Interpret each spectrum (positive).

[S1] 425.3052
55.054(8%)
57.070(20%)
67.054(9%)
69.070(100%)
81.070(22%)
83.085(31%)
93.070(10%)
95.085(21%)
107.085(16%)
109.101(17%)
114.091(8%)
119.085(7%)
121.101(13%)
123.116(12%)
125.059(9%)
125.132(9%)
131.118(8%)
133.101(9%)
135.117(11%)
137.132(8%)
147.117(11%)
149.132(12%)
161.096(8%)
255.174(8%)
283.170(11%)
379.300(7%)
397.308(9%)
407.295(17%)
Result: Unknown. tR 8.8 min.

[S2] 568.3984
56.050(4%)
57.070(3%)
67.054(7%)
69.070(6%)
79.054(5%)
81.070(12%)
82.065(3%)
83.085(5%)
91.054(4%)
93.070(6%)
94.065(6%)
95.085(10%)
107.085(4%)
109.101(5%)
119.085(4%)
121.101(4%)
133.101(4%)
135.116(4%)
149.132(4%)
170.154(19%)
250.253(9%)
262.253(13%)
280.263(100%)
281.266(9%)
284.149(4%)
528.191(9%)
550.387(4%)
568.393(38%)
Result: Best ion formula, uncertain: C35H54NO5+. tR 8.9 min.

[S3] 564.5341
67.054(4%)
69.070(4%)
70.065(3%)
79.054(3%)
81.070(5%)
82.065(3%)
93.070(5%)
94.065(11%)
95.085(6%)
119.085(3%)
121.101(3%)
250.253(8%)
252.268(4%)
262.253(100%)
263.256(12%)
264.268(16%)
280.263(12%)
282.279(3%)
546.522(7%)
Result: Ion C36H70NO3+, likely [M+H]+ of C36H69NO3; structure open. Likely class: Sphingolipids. tR 11.1 min.

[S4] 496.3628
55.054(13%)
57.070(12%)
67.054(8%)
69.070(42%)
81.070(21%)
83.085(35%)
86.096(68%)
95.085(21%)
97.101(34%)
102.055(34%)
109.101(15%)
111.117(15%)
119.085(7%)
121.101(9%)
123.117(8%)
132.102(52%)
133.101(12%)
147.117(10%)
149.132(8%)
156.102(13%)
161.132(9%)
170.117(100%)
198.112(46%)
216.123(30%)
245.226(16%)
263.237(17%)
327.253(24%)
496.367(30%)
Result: Assigned ions: 170.117 C9H16NO2+, 132.102 C6H14NO2+, 86.096 C5H12N+. Best ion formula, uncertain: C28H50NO6+. tR 7.7 min.

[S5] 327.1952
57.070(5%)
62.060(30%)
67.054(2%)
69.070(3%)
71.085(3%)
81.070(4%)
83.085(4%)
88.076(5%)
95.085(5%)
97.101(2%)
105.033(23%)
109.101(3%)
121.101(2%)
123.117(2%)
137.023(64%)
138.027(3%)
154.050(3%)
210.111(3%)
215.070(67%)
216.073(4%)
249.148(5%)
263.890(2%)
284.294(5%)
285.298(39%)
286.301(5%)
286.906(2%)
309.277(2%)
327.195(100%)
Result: [M+H]+ of C21H26O3: Octabenzone, CCCCCCCCOc1ccc(C(=O)c2ccccc2)c(O)c1, or an isomer much like it. Likely class: Benzene and substituted derivatives. tR 8.7 min.
Ranked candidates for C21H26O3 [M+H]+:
- Octabenzone, CCCCCCCCOc1ccc(C(=O)c2ccccc2)c(O)c1: 31%
- none of these: 69%

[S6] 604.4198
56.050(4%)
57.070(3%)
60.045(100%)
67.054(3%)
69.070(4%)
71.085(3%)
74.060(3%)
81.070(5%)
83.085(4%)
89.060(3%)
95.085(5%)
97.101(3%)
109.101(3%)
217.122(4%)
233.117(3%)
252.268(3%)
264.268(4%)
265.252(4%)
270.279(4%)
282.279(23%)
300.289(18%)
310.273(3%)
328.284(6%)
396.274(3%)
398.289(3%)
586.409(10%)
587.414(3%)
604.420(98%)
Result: Fragment formulas: 300.289 C18H38NO2+, 282.279 C18H36NO+, 60.045 C2H6NO+. Best ion formula, uncertain: C35H58NO7+. tR 7.4 min.

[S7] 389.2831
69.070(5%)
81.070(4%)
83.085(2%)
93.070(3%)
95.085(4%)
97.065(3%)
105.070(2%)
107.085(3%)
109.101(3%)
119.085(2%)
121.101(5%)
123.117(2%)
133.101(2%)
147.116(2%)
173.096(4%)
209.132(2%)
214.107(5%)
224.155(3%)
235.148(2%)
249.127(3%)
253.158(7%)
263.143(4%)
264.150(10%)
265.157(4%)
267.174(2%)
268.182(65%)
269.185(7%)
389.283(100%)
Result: Best ion formula, uncertain: C28H37O+. Another ion of the same compound would help confirm this. tR 9.0 min.

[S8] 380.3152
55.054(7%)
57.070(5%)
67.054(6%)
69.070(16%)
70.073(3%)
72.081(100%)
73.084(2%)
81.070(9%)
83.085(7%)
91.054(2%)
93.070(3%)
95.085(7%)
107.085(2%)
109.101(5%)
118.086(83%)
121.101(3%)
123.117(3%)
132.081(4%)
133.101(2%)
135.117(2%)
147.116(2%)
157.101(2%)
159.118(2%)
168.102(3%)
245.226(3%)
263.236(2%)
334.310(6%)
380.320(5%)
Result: Ion C23H42NO3+, likely [M+H]+ of C23H41NO3; structure open. Likely class: Carboxylic acids and derivatives. tR 7.9 min.

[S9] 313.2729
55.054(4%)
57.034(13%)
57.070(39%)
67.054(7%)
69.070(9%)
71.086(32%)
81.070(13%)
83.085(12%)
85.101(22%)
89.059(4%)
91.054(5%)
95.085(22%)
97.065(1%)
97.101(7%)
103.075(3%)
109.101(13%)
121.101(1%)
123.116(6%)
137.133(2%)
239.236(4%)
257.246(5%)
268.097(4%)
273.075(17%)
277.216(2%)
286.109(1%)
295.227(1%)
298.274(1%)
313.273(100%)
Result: Fragment formulas: 109.101 C8H13+, 95.085 C7H11+, 85.101 C6H13+, 71.086 C5H11+, 57.070 C4H9+, 57.034 C3H5O+. Lipid MG 16:0 (C19H38O4, [M+H-H2O]+); chains and positions are not fixed. tR 11.6 min.

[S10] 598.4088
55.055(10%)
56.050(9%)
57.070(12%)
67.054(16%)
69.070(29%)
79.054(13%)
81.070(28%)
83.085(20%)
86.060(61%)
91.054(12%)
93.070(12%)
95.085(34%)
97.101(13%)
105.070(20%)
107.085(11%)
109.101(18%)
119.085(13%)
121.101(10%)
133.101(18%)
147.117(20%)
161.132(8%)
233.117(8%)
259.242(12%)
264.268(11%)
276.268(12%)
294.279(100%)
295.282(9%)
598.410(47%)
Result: Main product ions: 294.279 C19H36NO+, 95.085 C7H11+, 86.060 C4H8NO+, 69.070 C5H9+. Ion formula C36H56NO6+; adduct and structure open. tR 7.6 min.

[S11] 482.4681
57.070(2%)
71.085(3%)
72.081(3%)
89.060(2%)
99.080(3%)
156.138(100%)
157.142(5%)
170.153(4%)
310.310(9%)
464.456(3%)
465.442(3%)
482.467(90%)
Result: Fragment formulas: 310.310 C20H40NO+, 156.138 C9H18NO+. Best ion formula, uncertain: C29H60N3O2+. tR 7.2 min.

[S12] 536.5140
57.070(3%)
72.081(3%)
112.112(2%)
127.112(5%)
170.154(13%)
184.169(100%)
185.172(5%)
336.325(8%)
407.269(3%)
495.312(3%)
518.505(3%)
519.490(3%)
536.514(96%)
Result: Main product ions: 184.169 C11H22NO+, 170.154 C10H20NO+. Ion C33H66N3O2+, likely [M+H]+ of C33H65N3O2; structure open. Likely class: Fatty Acyls. tR 7.9 min.
Ranked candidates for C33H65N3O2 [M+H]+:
- CCCCCCCCC=CCCCCCCCC(=O)NCCCCNCCCNC(=O)CCCCCCC (in silico): 8%
- CCCCCCCCC=CCCCCCCCC(=O)NCCCCN(CCCN)C(=O)CCCCCCC (in silico): 3%
- none of these: 89%

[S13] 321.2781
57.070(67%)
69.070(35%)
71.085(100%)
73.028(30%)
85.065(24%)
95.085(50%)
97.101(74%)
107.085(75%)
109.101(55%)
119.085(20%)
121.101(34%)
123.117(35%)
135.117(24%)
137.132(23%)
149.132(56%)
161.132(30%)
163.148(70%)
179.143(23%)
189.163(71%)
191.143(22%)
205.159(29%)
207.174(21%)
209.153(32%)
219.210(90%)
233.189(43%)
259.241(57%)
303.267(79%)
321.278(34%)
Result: Ion formula C21H37O2+; adduct and structure open. tR 8.0 min.

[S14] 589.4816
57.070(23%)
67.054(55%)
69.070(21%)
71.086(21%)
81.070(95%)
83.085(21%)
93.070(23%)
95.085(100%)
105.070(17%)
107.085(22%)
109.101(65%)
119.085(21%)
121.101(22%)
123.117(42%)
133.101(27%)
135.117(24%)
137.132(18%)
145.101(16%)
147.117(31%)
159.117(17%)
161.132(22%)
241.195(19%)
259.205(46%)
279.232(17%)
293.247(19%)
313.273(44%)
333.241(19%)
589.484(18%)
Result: Main product ions: 109.101 C8H13+, 95.085 C7H11+, 81.070 C6H9+. Precursor ion composition C37H65O5+; no structure assigned. tR 9.9 min.

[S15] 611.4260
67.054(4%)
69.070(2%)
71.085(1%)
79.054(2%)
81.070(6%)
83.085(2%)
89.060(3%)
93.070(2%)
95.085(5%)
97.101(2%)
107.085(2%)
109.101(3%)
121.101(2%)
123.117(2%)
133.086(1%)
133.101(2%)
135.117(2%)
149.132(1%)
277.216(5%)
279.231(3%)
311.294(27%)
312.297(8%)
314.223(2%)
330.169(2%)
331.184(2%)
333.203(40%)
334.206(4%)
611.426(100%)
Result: Ion formula C36H60NaO6+; adduct and structure open. Another ion of the same compound would help confirm this. tR 9.1 min.

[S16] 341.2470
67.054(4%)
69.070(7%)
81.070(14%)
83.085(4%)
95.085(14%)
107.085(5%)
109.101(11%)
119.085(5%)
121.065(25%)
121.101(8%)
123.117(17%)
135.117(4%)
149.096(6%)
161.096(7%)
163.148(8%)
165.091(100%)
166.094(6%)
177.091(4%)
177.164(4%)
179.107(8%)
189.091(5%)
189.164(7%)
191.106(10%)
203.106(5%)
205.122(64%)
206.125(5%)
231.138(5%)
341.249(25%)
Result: Ion formula C23H33O2+; adduct and structure open. tR 9.1 min.

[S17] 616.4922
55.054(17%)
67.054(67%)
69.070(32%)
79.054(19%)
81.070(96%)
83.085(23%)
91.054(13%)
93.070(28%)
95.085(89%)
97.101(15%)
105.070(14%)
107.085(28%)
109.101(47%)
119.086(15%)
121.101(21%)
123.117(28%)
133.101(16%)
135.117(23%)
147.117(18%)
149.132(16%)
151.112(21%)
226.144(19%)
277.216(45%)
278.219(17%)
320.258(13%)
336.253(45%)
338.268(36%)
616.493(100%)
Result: Best ion formula, uncertain: C38H66NO5+. tR 10.4 min.

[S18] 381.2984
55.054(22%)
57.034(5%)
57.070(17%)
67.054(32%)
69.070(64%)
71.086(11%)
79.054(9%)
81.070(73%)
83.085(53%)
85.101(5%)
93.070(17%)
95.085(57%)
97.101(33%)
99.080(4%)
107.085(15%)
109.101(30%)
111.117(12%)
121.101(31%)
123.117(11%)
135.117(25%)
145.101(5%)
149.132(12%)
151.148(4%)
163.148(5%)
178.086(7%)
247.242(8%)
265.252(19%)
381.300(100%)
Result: Fragment formulas: 95.085 C7H11+, 83.085 C6H11+, 81.070 C6H9+, 69.070 C5H9+. Ion formula C23H41O4+; adduct and structure open. Likely class: Glycerolipids. tR 8.7 min.

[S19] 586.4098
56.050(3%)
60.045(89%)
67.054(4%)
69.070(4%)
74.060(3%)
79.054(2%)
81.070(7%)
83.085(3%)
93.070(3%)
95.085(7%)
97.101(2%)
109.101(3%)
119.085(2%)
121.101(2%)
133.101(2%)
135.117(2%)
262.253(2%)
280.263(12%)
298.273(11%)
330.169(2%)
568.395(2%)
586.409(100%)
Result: Fragments: 298.273 C18H36NO2+, 280.263 C18H34NO+, 95.085 C7H11+, 81.070 C6H9+, 67.054 C5H7+, 60.045 C2H6NO+. Ion formula C35H56NO6+; adduct and structure open. tR 8.5 min.

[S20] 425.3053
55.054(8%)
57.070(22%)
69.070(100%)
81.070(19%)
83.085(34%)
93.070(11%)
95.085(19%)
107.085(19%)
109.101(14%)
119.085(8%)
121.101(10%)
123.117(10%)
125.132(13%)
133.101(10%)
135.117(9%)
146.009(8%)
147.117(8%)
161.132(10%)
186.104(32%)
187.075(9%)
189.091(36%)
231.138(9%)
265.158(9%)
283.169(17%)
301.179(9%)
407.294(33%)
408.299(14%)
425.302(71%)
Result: Unassigned. tR 8.2 min.

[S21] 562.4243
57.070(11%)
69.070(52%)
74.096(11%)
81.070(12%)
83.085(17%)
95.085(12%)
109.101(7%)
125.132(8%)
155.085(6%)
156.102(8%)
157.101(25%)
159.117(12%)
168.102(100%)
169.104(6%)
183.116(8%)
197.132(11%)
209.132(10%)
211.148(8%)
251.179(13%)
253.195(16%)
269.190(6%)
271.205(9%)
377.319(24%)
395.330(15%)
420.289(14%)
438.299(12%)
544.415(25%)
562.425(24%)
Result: Assigned ions: 168.102 C9H14NO2+, 69.070 C5H9+. Precursor ion composition C37H56NO3+; no structure assigned. tR 9.4 min.

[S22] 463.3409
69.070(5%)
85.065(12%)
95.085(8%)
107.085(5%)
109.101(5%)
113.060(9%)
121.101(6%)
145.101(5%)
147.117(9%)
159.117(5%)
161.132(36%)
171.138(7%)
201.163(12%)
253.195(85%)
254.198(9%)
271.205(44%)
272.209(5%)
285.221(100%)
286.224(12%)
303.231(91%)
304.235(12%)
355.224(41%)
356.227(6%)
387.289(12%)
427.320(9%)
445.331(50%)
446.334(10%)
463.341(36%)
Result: Ion formula C28H47O5+; adduct and structure open. tR 8.1 min.

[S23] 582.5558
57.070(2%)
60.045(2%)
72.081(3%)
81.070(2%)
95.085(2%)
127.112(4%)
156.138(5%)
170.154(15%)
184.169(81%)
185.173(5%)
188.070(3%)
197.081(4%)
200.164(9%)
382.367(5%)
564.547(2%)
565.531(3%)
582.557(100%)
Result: Best ion formula, uncertain: C35H72N3O3+. tR 9.0 min.

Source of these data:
Sample origin: Alternaria
Mass spectrometer: Q Exactive
Study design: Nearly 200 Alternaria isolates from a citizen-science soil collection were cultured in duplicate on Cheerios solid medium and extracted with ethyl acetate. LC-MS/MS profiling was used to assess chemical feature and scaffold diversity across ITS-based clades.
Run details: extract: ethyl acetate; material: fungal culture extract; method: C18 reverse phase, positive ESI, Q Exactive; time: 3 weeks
Project: Chemical and Genetic Fungal Diversity
Tags: LCMS, ALTERNARIA
